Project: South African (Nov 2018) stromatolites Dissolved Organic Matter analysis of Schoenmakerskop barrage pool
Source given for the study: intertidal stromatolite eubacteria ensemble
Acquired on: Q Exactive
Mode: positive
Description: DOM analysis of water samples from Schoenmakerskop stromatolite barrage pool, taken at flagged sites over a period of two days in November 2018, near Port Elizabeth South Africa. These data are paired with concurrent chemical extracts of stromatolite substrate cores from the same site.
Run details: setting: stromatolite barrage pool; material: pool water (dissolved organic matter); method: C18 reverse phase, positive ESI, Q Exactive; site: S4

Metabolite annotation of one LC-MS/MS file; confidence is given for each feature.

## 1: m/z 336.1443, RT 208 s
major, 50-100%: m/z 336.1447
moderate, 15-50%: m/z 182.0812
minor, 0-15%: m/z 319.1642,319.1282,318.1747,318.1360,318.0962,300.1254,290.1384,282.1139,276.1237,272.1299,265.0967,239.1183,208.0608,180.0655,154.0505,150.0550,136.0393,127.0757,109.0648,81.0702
Ion C17H22NO6+, likely [M+H]+ of C17H21NO6; structure open.
Peak formulas, by exact mass: 81.0702 = C6H9+; 109.0648 = C7H9O+; 127.0757 = C7H11O2+; 136.0393 = C7H6NO2+; 150.0550 = C8H8NO2+ (C9H14O4 lost); 154.0505 = C7H8NO3+ (C10H14O3 lost); 180.0655 = C9H10NO3+ (C8H12O3 lost); 182.0812 = C9H12NO3+ (C8H10O3 lost); 208.0608 = C10H10NO4+ (C7H12O2 lost); 276.1237 = C15H18NO4+ (C2H4O2 lost); 290.1384 = C16H20NO4+ (CH2O2 lost); 336.1447 = C17H22NO6+ (precursor)

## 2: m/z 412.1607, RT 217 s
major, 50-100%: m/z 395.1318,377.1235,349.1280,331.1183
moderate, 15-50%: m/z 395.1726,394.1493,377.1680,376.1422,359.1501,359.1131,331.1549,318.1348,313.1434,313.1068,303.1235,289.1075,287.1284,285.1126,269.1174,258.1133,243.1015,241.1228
Ion formula C19H26NO9+; adduct and structure open.
Peak formulas, by exact mass: 241.1228 = C16H17O2+ (C3H9NO7 lost); 243.1015 = C15H15O3+ (C4H11NO6 lost); 258.1133 = C15H16NO3+ (C4H10O6 lost); 269.1174 = C17H17O3+ (C2H9NO6 lost); 285.1126 = C17H17O4+ (C2H9NO5 lost); 287.1284 = C17H19O4+ (C2H7NO5 lost); 289.1075 = C16H17O5+ (C3H9NO4 lost); 303.1235 = C17H19O5+ (C2H7NO4 lost); 313.1068 = C18H17O5+ (CH9NO4 lost); 318.1348 = C17H20NO5+ (C2H6O4 lost); 331.1183 = C18H19O6+ (CH7NO3 lost); 349.1280 = C18H21O7+ (CH5NO2 lost); 359.1131 = C19H19O7+ (2 H2O + NH3 lost); 377.1235 = C19H21O8+ (H2O + NH3 lost); 394.1493 = C19H24NO8+ (H2O lost)

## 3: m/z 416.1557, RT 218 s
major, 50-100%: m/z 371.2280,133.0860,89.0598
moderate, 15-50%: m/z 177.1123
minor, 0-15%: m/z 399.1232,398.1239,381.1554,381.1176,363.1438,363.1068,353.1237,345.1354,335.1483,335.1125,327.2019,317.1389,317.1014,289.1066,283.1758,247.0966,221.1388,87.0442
Ion C18H26NO10+, likely [M+NH4]+ of C18H22O10; structure open.
Peak formulas, by exact mass: 87.0442 = C4H7O2+; 89.0598 = C4H9O2+; 133.0860 = C6H13O3+; 177.1123 = C8H17O4+; 289.1066 = C16H17O5+ (C2H9NO5 lost); 317.1014 = C17H17O6+ (CH9NO4 lost); 335.1125 = C17H19O7+ (CH7NO3 lost); 353.1237 = C17H21O8+ (CH5NO2 lost); 363.1068 = C18H19O8+ (2 H2O + NH3 lost); 381.1176 = C18H21O9+ (H2O + NH3 lost)

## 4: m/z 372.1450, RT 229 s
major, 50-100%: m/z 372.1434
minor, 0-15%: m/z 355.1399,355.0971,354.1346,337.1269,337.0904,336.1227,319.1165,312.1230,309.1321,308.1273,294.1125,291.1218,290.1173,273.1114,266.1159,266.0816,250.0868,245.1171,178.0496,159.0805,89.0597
Ion C20H22NO6+, likely [M+H]+ of C20H21NO6; structure open.
Peak formulas, by exact mass: 89.0597 = C4H9O2+; 159.0805 = C11H11O+; 178.0496 = C9H8NO3+ (C11H14O3 lost); 245.1171 = C15H17O3+ (C5H5NO3 lost); 250.0868 = C16H12NO2+ (C4H10O4 lost); 266.0816 = C16H12NO3+ (C4H10O3 lost); 266.1159 = C14H18O5+•; 273.1114 = C16H17O4+ (C4H5NO2 lost); 290.1173 = C19H16NO2+ (CH6O4 lost); 291.1218 = C16H19O5+ (C4H3NO lost); 294.1125 = C18H16NO3+ (C2H6O3 lost); 308.1273 = C19H18NO3+ (CH2O2 + H2O lost); 312.1230 = C18H18NO4+ (C2H4O2 lost); 319.1165 = C17H19O6+ (C3H3N lost); 336.1227 = C20H18NO4+ (2 H2O lost); 354.1346 = C20H20NO5+ (H2O lost); 372.1434 = C20H22NO6+ (precursor)
Candidates for C20H21NO6 [M+H]+, with the chance of each: Divergolide M, CCC(C=CC(=O)O)CCC(=O)c1c(O)c(C)cc2c1C(=O)C=C(N)C2=O: 10%; other: 90%

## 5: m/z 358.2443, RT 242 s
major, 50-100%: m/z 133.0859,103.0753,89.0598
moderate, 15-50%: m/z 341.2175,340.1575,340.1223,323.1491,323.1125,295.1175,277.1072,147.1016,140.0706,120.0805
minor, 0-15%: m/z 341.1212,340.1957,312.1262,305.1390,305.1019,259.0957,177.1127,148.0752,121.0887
Ion formula C15H36NO8+; adduct and structure open.
Peak formulas, by exact mass: 89.0598 = C4H9O2+; 103.0753 = C5H11O2+; 133.0859 = C6H13O3+; 147.1016 = C7H15O3+; 177.1127 = C8H17O4+ (C7H19NO4 lost); 341.2175 = C15H33O8+ (NH3 lost)

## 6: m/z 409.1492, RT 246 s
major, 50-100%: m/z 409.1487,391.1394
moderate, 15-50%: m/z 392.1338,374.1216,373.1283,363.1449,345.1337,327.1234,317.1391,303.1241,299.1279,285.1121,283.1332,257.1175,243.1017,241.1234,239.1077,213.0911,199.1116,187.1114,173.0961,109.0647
Ion formula C20H25O9+; adduct and structure open.
Peak formulas, by exact mass: 109.0647 = C7H9O+; 173.0961 = C12H13O+; 187.1114 = C13H15O+; 199.1116 = C14H15O+; 213.0911 = C14H13O2+ (C6H12O7 lost); 243.1017 = C15H15O3+ (C5H10O6 lost); 257.1175 = C16H17O3+ (C4H8O6 lost); 283.1332 = C18H19O3+ (C2H6O6 lost); 285.1121 = C17H17O4+ (C3H8O5 lost); 299.1279 = C18H19O4+ (C2H6O5 lost); 317.1391 = C18H21O5+ (C2H4O4 lost); 327.1234 = C19H19O5+ (CH6O4 lost); 345.1337 = C19H21O6+ (CH2O2 + H2O lost); 363.1449 = C19H23O7+ (CH2O2 lost); 373.1283 = C20H21O7+ (2 H2O lost); 391.1394 = C20H23O8+ (H2O lost); 409.1487 = C20H25O9+ (precursor)

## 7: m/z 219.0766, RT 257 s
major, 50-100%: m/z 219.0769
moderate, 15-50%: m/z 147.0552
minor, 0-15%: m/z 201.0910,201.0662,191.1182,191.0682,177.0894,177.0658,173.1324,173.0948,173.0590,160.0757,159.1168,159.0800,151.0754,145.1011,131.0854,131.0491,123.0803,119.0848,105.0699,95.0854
Ion C11H11N2O3+, likely [M+H]+ of C11H10N2O3; structure open.
Peak formulas, by exact mass: 105.0699 = C8H9+ (C3H2N2O3 lost); 147.0552 = C8H7N2O+ (C3H4O2 lost); 151.0754 = C9H11O2+ (C2N2O lost); 160.0757 = C10H10NO+ (CHNO2 lost); 177.0658 = C9H9N2O2+ (C2H2O lost); 201.0662 = C11H9N2O2+ (H2O lost); 219.0769 = C11H11N2O3+ (precursor)
Candidates for C11H10N2O3 [M+H]+, with the chance of each: O=C(O)CCn1cnc2ccccc2c1=O: 10%; other: 90%

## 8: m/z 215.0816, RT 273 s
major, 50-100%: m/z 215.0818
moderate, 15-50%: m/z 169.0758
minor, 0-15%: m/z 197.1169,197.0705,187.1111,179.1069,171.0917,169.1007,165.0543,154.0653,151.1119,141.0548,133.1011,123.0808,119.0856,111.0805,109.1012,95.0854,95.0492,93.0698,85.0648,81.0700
Ion C12H11N2O2+, likely [M+H]+ of C12H10N2O2; structure open.
Peak formulas, by exact mass: 95.0492 = C6H7O+ (C6H4N2O lost); 119.0856 = C9H11+ (C3N2O2 lost); 154.0653 = C11H8N+ (CH3NO2 lost); 169.0758 = C11H9N2+ (CH2O2 lost); 171.0917 = C11H11N2+ (CO2 lost); 197.0705 = C12H9N2O+ (H2O lost); 215.0818 = C12H11N2O2+ (precursor)

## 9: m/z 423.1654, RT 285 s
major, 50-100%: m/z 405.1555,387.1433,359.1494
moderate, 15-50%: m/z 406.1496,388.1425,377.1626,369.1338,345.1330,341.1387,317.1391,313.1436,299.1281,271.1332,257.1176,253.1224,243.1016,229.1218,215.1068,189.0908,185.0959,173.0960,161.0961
Not annotated.

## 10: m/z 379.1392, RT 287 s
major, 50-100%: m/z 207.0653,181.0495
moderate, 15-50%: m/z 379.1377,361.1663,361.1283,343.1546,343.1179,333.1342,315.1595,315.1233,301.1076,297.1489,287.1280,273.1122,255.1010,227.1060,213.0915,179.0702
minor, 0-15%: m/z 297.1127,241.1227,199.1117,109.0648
Ion formula C19H23O8+; adduct and structure open.
Peak formulas, by exact mass: 109.0648 = C7H9O+; 179.0702 = C10H11O3+; 181.0495 = C9H9O4+ (C10H14O4 lost); 199.1117 = C14H15O+ (C5H8O7 lost); 207.0653 = C11H11O4+ (C8H12O4 lost); 213.0915 = C14H13O2+ (C5H10O6 lost); 227.1060 = C15H15O2+ (C4H8O6 lost); 241.1227 = C16H17O2+ (C3H6O6 lost); 255.1010 = C16H15O3+ (C3H8O5 lost); 273.1122 = C16H17O4+ (C3H6O4 lost); 287.1280 = C17H19O4+ (C2H4O4 lost); 297.1127 = C18H17O4+ (CH6O4 lost); 301.1076 = C17H17O5+ (C2H6O3 lost); 315.1233 = C18H19O5+ (CH2O2 + H2O lost); 333.1342 = C18H21O6+ (CH2O2 lost); 343.1179 = C19H19O6+ (2 H2O lost); 361.1283 = C19H21O7+ (H2O lost); 379.1377 = C19H23O8+ (precursor)

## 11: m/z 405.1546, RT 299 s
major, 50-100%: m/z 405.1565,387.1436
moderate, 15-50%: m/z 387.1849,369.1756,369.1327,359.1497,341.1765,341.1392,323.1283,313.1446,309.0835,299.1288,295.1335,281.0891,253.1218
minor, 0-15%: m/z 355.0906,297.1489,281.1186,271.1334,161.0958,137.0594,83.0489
Ion formula C21H25O8+; adduct and structure open.
Peak formulas, by exact mass: 83.0489 = C5H7O+; 137.0594 = C8H9O2+; 161.0958 = C11H13O+; 253.1218 = C17H17O2+ (C4H8O6 lost); 271.1334 = C17H19O3+ (C4H6O5 lost); 295.1335 = C19H19O3+ (C2H6O5 lost); 297.1489 = C19H21O3+ (C2H4O5 lost); 299.1288 = C18H19O4+ (C3H6O4 lost); 313.1446 = C19H21O4+ (C2H4O4 lost); 323.1283 = C20H19O4+ (CH6O4 lost); 341.1392 = C20H21O5+ (CH2O2 + H2O lost); 359.1497 = C20H23O6+ (CH2O2 lost); 369.1327 = C21H21O6+ (2 H2O lost); 387.1436 = C21H23O7+ (H2O lost); 405.1565 = C21H25O8+ (precursor)

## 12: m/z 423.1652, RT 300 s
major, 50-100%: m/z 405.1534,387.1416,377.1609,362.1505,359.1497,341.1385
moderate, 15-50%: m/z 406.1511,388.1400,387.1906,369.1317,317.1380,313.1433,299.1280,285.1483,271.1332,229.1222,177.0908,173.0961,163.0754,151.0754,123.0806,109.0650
Ion C21H27O9+, likely [M+H]+ of C21H26O9; structure open.
Peak formulas, by exact mass: 109.0650 = C7H9O+; 151.0754 = C9H11O2+; 163.0754 = C10H11O2+; 173.0961 = C12H13O+; 177.0908 = C11H13O2+; 229.1222 = C15H17O2+ (C6H10O7 lost); 271.1332 = C17H19O3+ (C4H8O6 lost); 285.1483 = C18H21O3+ (C3H6O6 lost); 299.1280 = C18H19O4+ (C3H8O5 lost); 313.1433 = C19H21O4+ (C2H6O5 lost); 317.1380 = C18H21O5+ (C3H6O4 lost); 341.1385 = C20H21O5+ (CH6O4 lost); 359.1497 = C20H23O6+ (CH2O2 + H2O lost); 369.1317 = C21H21O6+ (3 H2O lost); 377.1609 = C20H25O7+ (CH2O2 lost); 405.1534 = C21H25O8+ (H2O lost)
